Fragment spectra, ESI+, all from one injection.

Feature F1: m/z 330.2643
95.0867;203 [C7H11+]
105.0704;125 [C8H9+]
107.0877;105
109.1025;593 [C8H13+]
123.0801;146 [C8H11O+]
125.0624;94
125.0968;98 [C8H13O+]
126.1281;142 [C8H16N+]
135.1177;142 [C10H15+]
137.0958;131 [C9H13O+]
144.1392;170 [C8H18NO+]
149.0589;93
155.1069;999 [C9H15O2+]
171.1022;110 [C9H15O3+]
173.1170;446 [C9H17O3+]
180.1384;241 [C11H18NO+]
195.1168;94
198.1499;400 [C11H20NO2+]
287.2021;96
294.2478;126
312.2542;163 [C18H34NO3+]
330.2671;100 [C18H36NO4+ precursor]
ID: Likely formula C18H35NO4 ([M+H]+, ion C18H36NO4+). Retention 263 s.

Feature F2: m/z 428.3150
97.0644;39
103.0548;48 [C8H7+]
109.1014;40 [C8H13+]
120.0808;999 [C8H10N+]
121.0834;76
123.0417;217
131.0477;43
137.0559;61
149.0594;54 [C9H9O2+]
151.0742;44
165.0528;56
166.0860;469 [C9H12NO2+]
179.0678;42
179.1055;50
181.0816;59
193.0834;42
197.0774;83
209.0781;215
223.0938;81
237.1085;90
255.1208;55
267.1198;64
ID: Likely formula C27H41NO3 ([M+H]+, ion C27H42NO3+). Class: Carboxylic acids and derivatives. Retention 481 s.

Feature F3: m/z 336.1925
75.0562;34
84.0816;40 [C5H10N+]
86.0972;598 [C5H12N+]
87.0993;32
103.0540;33
110.0714;61 [C5H8N3+]
119.0765;20
120.0814;543 [C8H10N+]
121.0841;27
129.1018;39
130.0641;26
136.0730;51
143.1184;999 [C7H15N2O+]
144.1225;81
149.0637;21
159.0918;34
162.0555;27
166.0872;135 [C9H12NO2+]
171.1112;50
176.1078;58 [C11H14NO+]
231.1266;22
ID: Likely formula C17H25N3O4 ([M+H]+, ion C17H26N3O4+). Retention 205 s.
Candidates for C17H25N3O4 [M+H]+, with the chance of each: Gly-Leu-Phe, CC(C)CC(NC(=O)CN)C(=O)NC(Cc1ccccc1)C(=O)O 20%; Leu-Gly-Phe, CC(C)CC(N)C(=O)NCC(=O)NC(Cc1ccccc1)C(=O)O 5%; Val-Ala-Phe, CC(NC(=O)C(N)C(C)C)C(=O)NC(Cc1ccccc1)C(=O)O 4%; not listed 71%

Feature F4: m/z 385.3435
72.0815;114 [C4H10N+]
95.0871;61
105.0708;56 [C8H9+]
107.0851;51 [C8H11+]
109.1024;56 [C8H13+]
121.0651;54 [C8H9O+]
121.1023;93 [C9H13+]
123.0819;69
133.1016;54 [C10H13+]
135.1170;127 [C10H15+]
145.1014;61 [C11H13+]
147.1166;71 [C11H15+]
157.1020;75 [C12H13+]
159.1175;77 [C12H15+]
173.1324;49 [C13H17+]
332.2962;77 [C22H38NO+]
350.3064;999 [C22H40NO2+]
351.3077;247
353.2481;122
367.3320;539 [C22H43N2O2+]
368.3338;140
371.2590;127
ID: Ion formula probably C22H45N2O3+. Retention 316 s.

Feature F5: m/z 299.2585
67.0555;191 [C5H7+]
79.0546;240 [C6H7+]
81.0701;693 [C6H9+]
83.0863;355 [C6H11+]
91.0536;240 [C7H7+]
93.0706;489 [C7H9+]
95.0859;999 [C7H11+]
97.0643;245 [C6H9O+]
97.1016;262 [C7H13+]
105.0716;262
107.0866;542 [C8H11+]
109.1015;963 [C8H13+]
119.0856;269 [C9H11+]
121.1016;449 [C9H13+]
123.1172;240 [C9H15+]
133.1015;489 [C10H13+]
135.1175;320 [C10H15+]
147.1167;592 [C11H15+]
149.1326;300 [C11H17+]
161.1318;261 [C12H17+]
163.1481;264 [C12H19+]
175.1499;245
ID: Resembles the [M+H]+ spectrum of FA 18:2;O (m/z 297.2424); the precursor differs by +H2. So [M+H]+ of C18H34O3. Likely change: two more hydrogens (a reduced form). Treat the relationship as a lead only. Retention 333 s.

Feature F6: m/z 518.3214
86.0971;57 [C5H12N+]
104.1081;177 [C5H14NO+]
123.0410;84 [C5H8NaO2+]
123.0805;54 [C8H11O+]
137.0578;54 [C6H10NaO2+]
139.0061;34
146.9811;144 [C2H5NaO4P+]
176.9902;69
181.0820;43
184.0738;999
197.0783;75 [C8H14NaO4+]
237.1084;35
251.0288;46 [C6H13NaO7P+]
255.1178;35
313.2735;103 [C19H37O3+]
314.2770;47
459.2479;493 [C21H41NaO7P+]
460.2524;139
515.2759;52
515.3732;38
516.2775;35
516.3729;48
ID: Ion formula C24H50NNaO7P+; adduct and structure open. Retention 400 s.

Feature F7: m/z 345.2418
93.0701;354 [C7H9+]
105.0707;350 [C8H9+]
107.0857;347 [C8H11+]
119.0856;342 [C9H11+]
121.1017;635 [C9H13+]
131.0860;276 [C10H11+]
133.1017;463 [C10H13+]
143.0856;258 [C11H11+]
145.1012;251 [C11H13+]
147.1170;585 [C11H15+]
157.1026;342 [C12H13+]
159.1171;945 [C12H15+]
161.1326;471 [C12H17+]
171.1171;259 [C13H15+]
173.1317;287
185.1324;332 [C14H17+]
211.1482;245 [C16H19+]
253.1959;999
254.1999;294
281.2285;257 [C21H29+]
291.1962;290
327.2332;714 [C22H31O2+]
ID: Level 3: related to the [M+H]+ ion of pregnenolone, CC(=O)C1CCC2C3CC=C4CC(O)CCC4(C)C3CCC12C, with +CO (+27.9949 Da). That gives C22H32O3 ([M+H]+). The scaffold is a hypothesis. Retention 272 s.

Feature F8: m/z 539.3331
76.0400;203 [C2H6NO2+]
86.0970;363 [C5H12N+]
107.0862;184 [C8H11+]
120.0812;415 [C8H10N+]
133.1017;278 [C10H13+]
135.1176;656 [C10H15+]
136.0755;343 [C8H10NO+]
149.1327;742 [C11H17+]
151.1132;160 [C10H15O+]
153.1268;392 [C10H17O+]
159.0930;235 [C10H11N2+]
177.1272;814 [C12H17O+]
180.1036;167 [C10H14NO2+]
195.1379;314 [C12H19O2+]
206.1544;213 [C13H20NO+]
229.1543;232 [C11H21N2O3+]
252.1602;999 [C14H22NO3+]
253.1625;191
267.1194;194 [C9H19N2O7+]
269.1367;159 [C9H21N2O7+]
270.1707;982 [C14H24NO4+]
271.1734;240
ID: Ion formula C28H47N2O8+; adduct and structure open. Class: Carboxylic acids and derivatives. Retention 227 s.

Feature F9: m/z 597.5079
83.0860;218 [C6H11+]
95.0864;146 [C7H11+]
97.1014;330 [C7H13+]
109.1017;206 [C8H13+]
111.1170;301 [C8H15+]
133.1010;232 [C10H13+]
135.1178;146 [C10H15+]
147.1162;185 [C11H15+]
149.1332;146 [C11H17+]
151.1116;179 [C10H15O+]
161.1333;237 [C12H17+]
163.1474;187 [C12H19+]
165.1281;221 [C11H17O+]
175.1486;191 [C13H19+]
179.1436;250 [C12H19O+]
189.1649;163 [C14H21+]
193.1578;214
245.2263;787 [C18H29+]
246.2285;168
263.2368;999 [C18H31O+]
264.2405;214
281.2478;323 [C18H33O2+]
ID: Ion formula C36H69O6+; adduct and structure open. Class: Fatty Acyls. Retention 410 s.

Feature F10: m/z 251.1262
81.0695;54 [C6H9+]
91.0549;59 [C7H7+]
97.0669;53
107.0872;91
109.0662;128
109.1003;71
121.0670;79
123.0262;54
123.0813;56 [C8H11O+]
131.0836;52
137.0602;999 [C8H9O2+]
137.0956;78 [C9H13O+]
143.0494;53
251.1266;142 [C12H20NaO4+ precursor]
ID: Ion formula C12H20NaO4+; adduct and structure open. This ion alone may not settle the call. Retention 268 s.

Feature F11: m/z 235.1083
79.0559;25
91.0555;77 [C7H7+]
103.0551;47 [C8H7+]
105.0713;164
115.0548;180 [C9H7+]
116.0524;24
117.0582;472 [C8H7N+•]
118.0636;27
130.0650;125 [C9H8N+]
131.0735;114 [C9H9N+•]
132.0809;611 [C9H10N+]
133.0835;50
150.0920;999 [C9H12NO+]
151.0964;57
160.0762;132 [C10H10NO+]
176.1112;21
178.0873;204 [C10H12NO2+]
179.0897;38
189.1003;91
ID: Likely formula C12H14N2O3 ([M+H]+, ion C12H15N2O3+). Retention 253 s.
Candidates for C12H14N2O3 [M+H]+, with the chance of each: C=CCCc1ccc(C(=O)NCC(=O)O)nc1 (in silico) 17%; not listed 83%

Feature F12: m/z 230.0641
117.0714;36
128.0624;438 [C10H8+•]
129.0661;37
144.0563;28
145.0650;262 [C10H9O+]
146.0693;43
155.0518;80
156.0564;29
161.0420;330 [C10H9S+]
162.0447;41
163.0371;21
171.0284;74
187.0481;21
189.0379;420 [C11H9OS+]
190.0397;58
197.0832;38
212.0540;30 [C13H10NS+]
214.0314;21 [C12H8NOS+]
215.0409;293 [C12H9NOS+•]
216.0437;29
217.0365;22
230.0639;999 [C13H12NOS+ precursor]
ID: Ion formula C13H12NOS+; adduct and structure open. Retention 315 s.

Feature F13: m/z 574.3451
86.0972;249 [C5H12N+]
102.0553;45 [C4H8NO2+]
110.0712;42 [C5H8N3+]
120.0811;109 [C8H10N+]
129.1027;71 [C6H13N2O+]
132.1027;56 [C6H14NO2+]
136.0766;69 [C8H10NO+]
173.1293;999 [C8H17N2O2+]
174.1310;72
197.1301;105 [C10H17N2O2+]
201.1245;786 [C9H17N2O3+]
202.1273;93
215.1396;358 [C10H19N2O3+]
216.1435;40
229.1546;134 [C11H21N2O3+]
243.1349;823 [C11H19N2O4+]
244.1375;119
261.1464;114 [C11H21N2O5+]
279.1386;46 [C19H19O2+]
314.2091;170 [C15H28N3O4+]
374.2295;117 [C17H32N3O6+]
443.2506;91 [C20H35N4O7+]
ID: Likely formula C26H47N5O9 ([M+H]+, ion C26H48N5O9+). Retention 225 s.

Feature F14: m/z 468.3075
86.0968;27
95.0611;22
110.0717;673 [C5H8N3+]
111.0735;39
120.0812;48 [C8H10N+]
147.1141;24
156.0774;999 [C6H10N3O2+]
157.0795;61
278.1845;28
304.2031;20
343.1694;25
344.1743;99
345.1736;39
422.3046;21
466.2917;45
468.3096;283 [C24H42N3O6+ precursor]
ID: Likely formula C24H41N3O6 ([M+H]+, ion C24H42N3O6+). Class: Carboxylic acids and derivatives. Retention 242 s.

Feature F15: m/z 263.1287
79.0551;625 [C6H7+]
91.0543;580 [C7H7+]
93.0703;424 [C7H9+]
105.0710;643 [C8H9+]
107.0506;549
109.0661;296 [C7H9O+]
111.0815;999 [C7H11O+]
117.0705;327 [C9H9+]
127.0759;534 [C7H11O2+]
129.0702;350 [C10H9+]
131.0870;254
133.0651;745 [C9H9O+]
135.0818;749 [C9H11O+]
137.0965;375 [C9H13O+]
139.0764;669 [C8H11O2+]
143.0847;273
145.1016;221 [C11H13+]
156.0939;238 [C12H12+•]
161.0604;427 [C10H9O2+]
171.1177;348 [C13H15+]
199.1125;258 [C14H15O+]
217.1229;259 [C14H17O2+]
ID: Ion formula C15H19O4+; adduct and structure open. Retention 233 s.

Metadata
Organism: Mus musculus
Instrument: maXis
Preparation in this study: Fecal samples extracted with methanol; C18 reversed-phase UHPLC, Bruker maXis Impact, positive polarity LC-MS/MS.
Extract: methanol
Method: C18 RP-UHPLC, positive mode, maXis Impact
Material: feces
Study: SEED Mouse Fecal
